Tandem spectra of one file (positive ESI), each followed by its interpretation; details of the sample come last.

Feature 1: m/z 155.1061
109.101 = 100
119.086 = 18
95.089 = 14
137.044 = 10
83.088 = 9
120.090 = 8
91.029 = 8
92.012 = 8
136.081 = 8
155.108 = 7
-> Ion formula C9H15O2+; adduct and structure open. It comes off at 378 s.
Chance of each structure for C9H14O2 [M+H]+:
5-methyl-3a,4,5,6,7,7a-hexahydro-3H-1-benzofuran-2-one, CC1CCC2OC(=O)CC2C1 0.05
7,8-dimethyl-2-oxabicyclo[3.2.1]octan-3-one, CC1CC2CC(=O)OC1C2C 0.04
1,4,4-trimethyl-3-oxabicyclo[3.2.0]heptan-2-one, CC1(C)OC(=O)C2(C)CCC12 0.03
none of these 0.88
Peaks:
109.101 C8H13+ (loss of CH2O2)
119.086 C9H11+ (loss of 2 H2O)
155.108 precursor

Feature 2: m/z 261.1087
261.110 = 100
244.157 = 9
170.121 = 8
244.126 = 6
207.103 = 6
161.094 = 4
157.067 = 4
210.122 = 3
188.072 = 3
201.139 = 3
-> Unknown. It comes off at 151 s.

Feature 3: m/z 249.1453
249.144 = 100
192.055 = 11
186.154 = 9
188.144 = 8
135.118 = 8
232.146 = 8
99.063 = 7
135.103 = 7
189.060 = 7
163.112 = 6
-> No confident match or formula. It comes off at 216 s.

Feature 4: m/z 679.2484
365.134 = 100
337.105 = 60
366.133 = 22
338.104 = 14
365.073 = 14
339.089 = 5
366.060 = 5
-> Not annotated. It comes off at 61 s.

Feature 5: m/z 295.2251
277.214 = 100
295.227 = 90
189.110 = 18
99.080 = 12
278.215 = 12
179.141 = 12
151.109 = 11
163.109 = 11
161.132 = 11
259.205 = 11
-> Ion formula C18H31O3+; adduct and structure open. Likely class: Fatty Acyls. It comes off at 248 s.
Peaks:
99.080 C6H11O+
161.132 C12H17+
259.205 C18H27O+ (loss of 2 H2O)
277.214 C18H29O2+ (loss of H2O)
295.227 precursor

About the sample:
Organism or sample type: Homo sapiens
Instrument: maXis
Sample: extract: 80% methanol; clinical group: deceased; method: reverse phase C18, positive ESI, maXis II; treatment: decomposition of donor body outdoors; material: skin swab
Project: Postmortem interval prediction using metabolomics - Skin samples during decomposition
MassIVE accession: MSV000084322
